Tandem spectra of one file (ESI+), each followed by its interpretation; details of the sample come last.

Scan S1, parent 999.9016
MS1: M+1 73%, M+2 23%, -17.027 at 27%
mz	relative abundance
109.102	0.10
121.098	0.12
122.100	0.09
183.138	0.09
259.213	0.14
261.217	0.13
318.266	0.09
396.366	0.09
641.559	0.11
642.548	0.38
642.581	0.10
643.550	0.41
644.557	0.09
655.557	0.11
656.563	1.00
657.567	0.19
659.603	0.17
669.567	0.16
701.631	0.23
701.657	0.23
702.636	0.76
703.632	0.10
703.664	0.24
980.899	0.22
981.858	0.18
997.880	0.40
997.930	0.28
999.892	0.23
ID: Composition C63H119N2O6+; not identified further. Another ion of the same compound would help confirm this. Confidence 0.98. Elutes at 611 s. Energy setting: 20.
Peak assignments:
- 703.664 = C46H87O4+
- 703.632 = C44H83N2O4+
- 702.636 = C45H84NO4+
- 701.657 = C45H85N2O3+
- 701.631 = C45H83NO4+•
- 669.567 = C43H75NO4+•
- 656.563 = C42H74NO4+
- 655.557 = C42H73NO4+•
- 644.557 = C41H74NO4+
- 643.550 = C41H73NO4+•
- 642.581 = C42H76NO3+
- 642.548 = C41H72NO4+
- 261.217 = C13H29N2O3+
- 183.138 = C11H19O2+
- 109.102 = C8H13+

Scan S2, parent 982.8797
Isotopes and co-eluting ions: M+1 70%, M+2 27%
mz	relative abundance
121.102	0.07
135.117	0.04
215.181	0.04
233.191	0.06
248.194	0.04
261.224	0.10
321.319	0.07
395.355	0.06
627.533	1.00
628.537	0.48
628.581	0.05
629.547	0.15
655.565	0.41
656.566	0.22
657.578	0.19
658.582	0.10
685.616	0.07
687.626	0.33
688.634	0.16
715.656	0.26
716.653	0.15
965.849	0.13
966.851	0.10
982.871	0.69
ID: triacylglycerol; TG 60:5; C63H112O6; [M+NH4]+. Elutes at 604 s. Energy setting: 20.
Peak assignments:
- 982.871 = C63H116NO6+ precursor
- 966.851 = C62H112NO6+
- 965.849 = C63H113O6+
- 716.653 = C46H86NO4+
- 715.656 = C47H87O4+
- 688.634 = C45H84O4+•
- 687.626 = C45H83O4+
- 685.616 = C45H81O4+
- 657.578 = C43H77O4+
- 655.565 = C43H75O4+
- 629.547 = C41H73O4+
- 627.533 = C41H71O4+
- 233.191 = C16H25O+
- 215.181 = C16H23+
- 135.117 = C10H15+
- 121.102 = C9H13+

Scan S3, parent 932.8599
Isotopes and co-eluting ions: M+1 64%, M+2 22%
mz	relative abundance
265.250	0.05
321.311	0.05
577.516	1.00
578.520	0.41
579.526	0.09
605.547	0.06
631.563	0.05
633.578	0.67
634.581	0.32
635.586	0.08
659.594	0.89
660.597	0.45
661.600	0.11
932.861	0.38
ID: Lipid: TG 56:2 (C59H110O6, [M+NH4]+). Elutes at 606 s. Energy setting: 20.
Peak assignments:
- 932.861 = C59H114NO6+ precursor
- 659.594 = C43H79O4+
- 631.563 = C41H75O4+
- 605.547 = C39H73O4+
- 577.516 = C37H69O4+

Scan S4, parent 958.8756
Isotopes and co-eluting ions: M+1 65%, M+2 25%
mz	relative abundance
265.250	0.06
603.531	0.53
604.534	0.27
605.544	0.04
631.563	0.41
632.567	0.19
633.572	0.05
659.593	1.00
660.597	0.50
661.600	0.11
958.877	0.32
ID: Composition C61H116NO6+; not identified further. Class: Glycerolipids. Confidence 1.00. Elutes at 607 s. Energy setting: 20.
Peak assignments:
- 958.877 = C61H116NO6+ precursor
- 660.597 = C42H78NO4+
- 659.593 = C43H79O4+
- 631.563 = C41H75O4+
- 603.531 = C39H71O4+

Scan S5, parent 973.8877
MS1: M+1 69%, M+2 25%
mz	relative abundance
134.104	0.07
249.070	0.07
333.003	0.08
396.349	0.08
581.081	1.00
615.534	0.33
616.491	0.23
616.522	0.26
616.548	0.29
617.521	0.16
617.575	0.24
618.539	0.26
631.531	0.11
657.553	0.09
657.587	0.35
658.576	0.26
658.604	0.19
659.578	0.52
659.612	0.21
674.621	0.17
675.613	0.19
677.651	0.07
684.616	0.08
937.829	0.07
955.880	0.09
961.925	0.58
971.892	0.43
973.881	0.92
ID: No annotation. Elutes at 609 s. Energy setting: 20.

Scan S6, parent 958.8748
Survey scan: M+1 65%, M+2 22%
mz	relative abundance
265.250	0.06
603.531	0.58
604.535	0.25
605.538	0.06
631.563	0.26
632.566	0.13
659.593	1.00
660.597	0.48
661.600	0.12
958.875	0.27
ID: triacylglycerol; TG 58:3; C61H112O6; [M+NH4]+. Only the total of carbons and double bonds is known. Elutes at 609 s. Energy setting: 20.
Peak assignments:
- 958.875 = C61H116NO6+ precursor
- 659.593 = C43H79O4+
- 631.563 = C41H75O4+
- 603.531 = C39H71O4+

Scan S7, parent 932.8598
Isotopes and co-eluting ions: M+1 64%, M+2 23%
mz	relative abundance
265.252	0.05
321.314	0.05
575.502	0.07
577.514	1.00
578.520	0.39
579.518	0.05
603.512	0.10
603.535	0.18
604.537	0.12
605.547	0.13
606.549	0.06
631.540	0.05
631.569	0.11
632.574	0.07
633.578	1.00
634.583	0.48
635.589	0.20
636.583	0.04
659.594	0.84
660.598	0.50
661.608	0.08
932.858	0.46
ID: Level 3: TG 56:2 | C59H110O6 | [M+NH4]+. Elutes at 613 s. Energy setting: 20.
Peak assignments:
- 932.858 = C59H114NO6+ precursor
- 659.594 = C43H79O4+
- 631.569 = C41H75O4+
- 605.547 = C39H73O4+
- 603.535 = C39H71O4+
- 575.502 = C37H67O4+
- 321.314 = C22H41O+
- 265.252 = C18H33O+

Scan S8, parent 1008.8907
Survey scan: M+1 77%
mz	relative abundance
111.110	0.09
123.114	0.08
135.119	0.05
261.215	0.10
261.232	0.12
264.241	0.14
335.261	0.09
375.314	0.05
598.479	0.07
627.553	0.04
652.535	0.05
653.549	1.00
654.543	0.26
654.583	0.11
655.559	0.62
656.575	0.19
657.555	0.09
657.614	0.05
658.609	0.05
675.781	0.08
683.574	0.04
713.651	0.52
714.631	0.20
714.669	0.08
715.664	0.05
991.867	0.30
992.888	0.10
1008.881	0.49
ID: Composition C65H118NO6+; not identified further. Class: Glycerolipids. Confidence 0.96. Elutes at 609 s. Energy setting: 20.
Peak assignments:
- 991.867 = C65H115O6+
- 656.575 = C43H76O4+•
- 654.583 = C43H76NO3+
- 654.543 = C42H72NO4+
- 653.549 = C43H73O4+
- 627.553 = C38H75O6+

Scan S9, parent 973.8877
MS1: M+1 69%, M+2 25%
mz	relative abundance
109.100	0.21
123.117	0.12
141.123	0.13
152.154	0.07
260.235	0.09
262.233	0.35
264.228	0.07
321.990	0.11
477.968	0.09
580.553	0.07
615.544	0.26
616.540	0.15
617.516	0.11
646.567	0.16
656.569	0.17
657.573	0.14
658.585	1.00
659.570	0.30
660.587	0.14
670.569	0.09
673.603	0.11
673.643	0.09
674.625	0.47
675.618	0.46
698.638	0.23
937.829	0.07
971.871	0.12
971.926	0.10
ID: Composition C61H117N2O6+; not identified further. Another ion of the same compound would help confirm this. Confidence 0.95. Elutes at 608 s. Energy setting: 20.
Peak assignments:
- 675.618 = C43H81NO4+•
- 674.625 = C40H84NO6+
- 673.643 = C40H85N2O5+
- 673.603 = C43H79NO4+•
- 659.570 = C41H75N2O4+
- 657.573 = C42H75NO4+•
- 646.567 = C40H74N2O4+•
- 617.516 = C39H69O5+
- 615.544 = C39H71N2O3+
- 123.117 = C9H15+

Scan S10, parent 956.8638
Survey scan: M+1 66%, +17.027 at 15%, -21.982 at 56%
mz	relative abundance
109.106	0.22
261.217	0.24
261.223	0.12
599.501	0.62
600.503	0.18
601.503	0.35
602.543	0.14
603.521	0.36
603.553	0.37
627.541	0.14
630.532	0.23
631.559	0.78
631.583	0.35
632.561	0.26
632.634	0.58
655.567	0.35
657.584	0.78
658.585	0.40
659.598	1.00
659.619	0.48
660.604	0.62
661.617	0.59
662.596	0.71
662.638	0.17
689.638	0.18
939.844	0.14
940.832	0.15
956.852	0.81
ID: Composition C61H114NO6+; not identified further. Class: Glycerolipids. Confidence 0.94. Elutes at 604 s. Energy setting: 20.
Peak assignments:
- 940.832 = C60H110NO6+
- 662.638 = C47H82O+•
- 661.617 = C43H81O4+
- 660.604 = C43H80O4+•
- 659.619 = C40H83O6+
- 659.598 = C43H79O4+
- 657.584 = C43H77O4+
- 655.567 = C43H75O4+
- 632.634 = C42H82NO2+
- 603.553 = C36H75O6+
- 603.521 = C38H69NO4+•
- 601.503 = C38H67NO4+•
- 599.501 = C39H67O4+

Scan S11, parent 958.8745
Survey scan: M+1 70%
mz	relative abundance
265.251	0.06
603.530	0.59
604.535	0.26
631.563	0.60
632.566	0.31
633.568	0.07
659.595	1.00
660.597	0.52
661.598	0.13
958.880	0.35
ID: [M+NH4]+ of TG 58:3, C61H112O6 (rule-based lipid annotation). Elutes at 606 s. Energy setting: 20.
Peak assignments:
- 958.880 = C61H116NO6+ precursor
- 661.598 = C42H79NO4+•
- 659.595 = C43H79O4+
- 631.563 = C41H75O4+

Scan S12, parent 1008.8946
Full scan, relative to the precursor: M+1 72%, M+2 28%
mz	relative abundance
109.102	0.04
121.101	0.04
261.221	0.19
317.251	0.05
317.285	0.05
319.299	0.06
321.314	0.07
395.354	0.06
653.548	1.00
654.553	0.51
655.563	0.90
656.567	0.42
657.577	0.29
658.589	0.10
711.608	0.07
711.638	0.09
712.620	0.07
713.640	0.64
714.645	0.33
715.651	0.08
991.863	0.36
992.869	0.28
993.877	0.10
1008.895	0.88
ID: Composition C65H118NO6+; not identified further. Class: Glycerolipids. Confidence 0.99. Elutes at 604 s. Energy setting: 20.
Peak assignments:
- 1008.895 = C65H118NO6+ precursor
- 992.869 = C64H114NO6+
- 991.863 = C65H115O6+
- 713.640 = C47H85O4+
- 712.620 = C46H82NO4+
- 655.563 = C43H75O4+
- 653.548 = C43H73O4+
- 395.354 = C25H47O3+
- 321.314 = C22H41O+
- 319.299 = C22H39O+
- 317.285 = C22H37O+
- 261.221 = C18H29O+
- 121.101 = C9H13+
- 109.102 = C8H13+

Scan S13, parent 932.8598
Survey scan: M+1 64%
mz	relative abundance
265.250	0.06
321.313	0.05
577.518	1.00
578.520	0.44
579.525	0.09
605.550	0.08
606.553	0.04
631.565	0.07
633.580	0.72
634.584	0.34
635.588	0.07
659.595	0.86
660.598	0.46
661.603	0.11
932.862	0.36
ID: Lipid: TG 56:2 (C59H110O6, [M+NH4]+). Elutes at 608 s. Energy setting: 20.
Peak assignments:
- 932.862 = C59H114NO6+ precursor
- 659.595 = C43H79O4+
- 633.580 = C41H77O4+
- 631.565 = C41H75O4+
- 605.550 = C39H73O4+
- 577.518 = C37H69O4+
- 321.313 = C22H41O+

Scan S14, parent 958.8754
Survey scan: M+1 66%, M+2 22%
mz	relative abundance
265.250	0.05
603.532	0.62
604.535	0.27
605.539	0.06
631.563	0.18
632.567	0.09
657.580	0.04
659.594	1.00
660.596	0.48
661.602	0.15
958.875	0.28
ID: Composition C61H116NO6+; not identified further. Class: Glycerolipids. Confidence 1.00. Elutes at 611 s. Energy setting: 20.
Peak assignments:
- 958.875 = C61H116NO6+ precursor
- 659.594 = C43H79O4+
- 657.580 = C43H77O4+
- 631.563 = C41H75O4+
- 603.532 = C39H71O4+

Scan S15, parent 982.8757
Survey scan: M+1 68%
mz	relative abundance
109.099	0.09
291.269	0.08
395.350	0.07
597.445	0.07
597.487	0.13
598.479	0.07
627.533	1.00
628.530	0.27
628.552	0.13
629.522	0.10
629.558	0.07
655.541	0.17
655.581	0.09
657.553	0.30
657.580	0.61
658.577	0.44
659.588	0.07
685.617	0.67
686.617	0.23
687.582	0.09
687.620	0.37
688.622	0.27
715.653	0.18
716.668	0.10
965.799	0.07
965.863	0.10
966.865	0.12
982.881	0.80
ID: Composition C63H116NO6+; not identified further. Confidence 0.96. Elutes at 607 s. Energy setting: 20.
Peak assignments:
- 982.881 = C63H116NO6+ precursor
- 966.865 = C63H114O6+•
- 688.622 = C44H82NO4+
- 687.620 = C44H81NO4+•
- 686.617 = C45H82O4+•
- 685.617 = C45H81O4+
- 658.577 = C42H76NO4+
- 657.580 = C43H77O4+
- 628.552 = C37H74NO6+
- 628.530 = C40H70NO4+
- 627.533 = C41H71O4+
- 597.487 = C39H65O4+
- 395.350 = C25H47O3+
- 291.269 = C20H35O+

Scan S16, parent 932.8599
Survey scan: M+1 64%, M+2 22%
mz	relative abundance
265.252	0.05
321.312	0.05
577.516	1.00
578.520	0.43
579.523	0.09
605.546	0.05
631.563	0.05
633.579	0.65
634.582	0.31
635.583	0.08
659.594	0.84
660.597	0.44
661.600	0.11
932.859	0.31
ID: triacylglycerol; TG 56:2; C59H110O6; [M+NH4]+. Elutes at 605 s. Energy setting: 20.
Peak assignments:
- 932.859 = C59H114NO6+ precursor
- 659.594 = C43H79O4+
- 633.579 = C41H77O4+
- 631.563 = C41H75O4+
- 577.516 = C37H69O4+
- 265.252 = C18H33O+

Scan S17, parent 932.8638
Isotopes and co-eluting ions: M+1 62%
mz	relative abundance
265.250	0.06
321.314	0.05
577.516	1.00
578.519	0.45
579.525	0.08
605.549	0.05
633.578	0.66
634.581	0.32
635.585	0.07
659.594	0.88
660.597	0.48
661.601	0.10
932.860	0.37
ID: [M+NH4]+ of TG 56:2, C59H110O6 (rule-based lipid annotation). Elutes at 605 s. Energy setting: 20.
Peak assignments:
- 932.860 = C59H114NO6+ precursor
- 659.594 = C43H79O4+
- 633.578 = C41H77O4+
- 605.549 = C39H73O4+
- 577.516 = C37H69O4+
- 321.314 = C22H41O+

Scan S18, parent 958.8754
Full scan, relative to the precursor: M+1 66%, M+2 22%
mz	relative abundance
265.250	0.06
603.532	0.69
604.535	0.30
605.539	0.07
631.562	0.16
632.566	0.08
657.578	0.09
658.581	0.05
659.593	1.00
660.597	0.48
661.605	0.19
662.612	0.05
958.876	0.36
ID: [M+NH4]+ of TG 58:3, C61H112O6 (rule-based lipid annotation). Sum composition; the individual chains are not resolved. Elutes at 612 s. Energy setting: 20.
Peak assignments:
- 958.876 = C61H116NO6+ precursor
- 662.612 = C42H80NO4+
- 659.593 = C43H79O4+
- 658.581 = C42H76NO4+
- 657.578 = C43H77O4+
- 631.562 = C41H75O4+
- 603.532 = C39H71O4+

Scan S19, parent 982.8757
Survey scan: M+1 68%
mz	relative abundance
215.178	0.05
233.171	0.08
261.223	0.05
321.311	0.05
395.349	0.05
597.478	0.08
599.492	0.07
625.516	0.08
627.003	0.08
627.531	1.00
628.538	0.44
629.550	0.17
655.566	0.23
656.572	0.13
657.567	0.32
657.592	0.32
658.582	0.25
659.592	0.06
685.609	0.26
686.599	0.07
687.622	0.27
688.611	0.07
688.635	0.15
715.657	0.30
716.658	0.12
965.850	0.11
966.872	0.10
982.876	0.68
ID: Composition C63H116NO6+; not identified further. Confidence 0.98. Elutes at 606 s. Energy setting: 20.
Peak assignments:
- 982.876 = C63H116NO6+ precursor
- 965.850 = C63H113O6+
- 715.657 = C47H87O4+
- 688.635 = C45H84O4+•
- 657.567 = C42H75NO4+•
- 656.572 = C43H76O4+•
- 655.566 = C43H75O4+
- 629.550 = C41H73O4+
- 627.531 = C41H71O4+
- 625.516 = C41H69O4+

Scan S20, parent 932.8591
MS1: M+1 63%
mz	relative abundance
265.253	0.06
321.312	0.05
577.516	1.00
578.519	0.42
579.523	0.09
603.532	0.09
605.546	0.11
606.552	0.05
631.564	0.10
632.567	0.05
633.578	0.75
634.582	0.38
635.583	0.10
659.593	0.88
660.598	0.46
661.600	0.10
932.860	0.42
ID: Level 3: TG 56:2 | C59H110O6 | [M+NH4]+. Elutes at 610 s. Energy setting: 20.
Peak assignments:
- 932.860 = C59H114NO6+ precursor
- 633.578 = C41H77O4+
- 631.564 = C41H75O4+
- 603.532 = C39H71O4+
- 265.253 = C18H33O+

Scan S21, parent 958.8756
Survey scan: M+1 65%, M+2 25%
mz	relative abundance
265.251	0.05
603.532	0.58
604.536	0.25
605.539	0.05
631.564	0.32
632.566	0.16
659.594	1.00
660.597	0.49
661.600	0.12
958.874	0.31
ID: Lipid: TG 58:3 (C61H112O6, [M+NH4]+). Elutes at 608 s. Energy setting: 20.
Peak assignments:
- 958.874 = C61H116NO6+ precursor
- 659.594 = C43H79O4+
- 631.564 = C41H75O4+
- 603.532 = C39H71O4+
- 265.251 = C18H33O+

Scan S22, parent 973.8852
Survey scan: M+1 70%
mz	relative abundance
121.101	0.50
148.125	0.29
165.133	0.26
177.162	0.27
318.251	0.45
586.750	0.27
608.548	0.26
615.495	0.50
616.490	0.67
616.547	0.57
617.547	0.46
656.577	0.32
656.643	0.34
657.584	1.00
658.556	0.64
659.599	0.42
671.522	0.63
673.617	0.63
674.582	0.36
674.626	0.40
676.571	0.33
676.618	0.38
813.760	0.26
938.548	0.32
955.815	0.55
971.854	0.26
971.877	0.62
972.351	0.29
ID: Composition C61H117N2O6+; not identified further. Another ion of the same compound would help confirm this. Confidence 0.96. Elutes at 611 s. Energy setting: 20.
Peak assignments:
- 813.760 = C53H99NO4+•
- 676.571 = C41H76N2O5+•
- 674.626 = C40H84NO6+
- 674.582 = C43H78O5+•
- 673.617 = C44H81O4+
- 659.599 = C43H79O4+
- 658.556 = C42H74O5+•
- 657.584 = C43H77O4+
- 656.577 = C43H76O4+•
- 148.125 = C11H16+•
- 121.101 = C9H13+

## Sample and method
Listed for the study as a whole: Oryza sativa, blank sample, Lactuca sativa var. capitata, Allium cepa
MS platform: Waters Xevo G2 Q-Tof
Sample: tissue: seed; organism: Brassica napus
Title: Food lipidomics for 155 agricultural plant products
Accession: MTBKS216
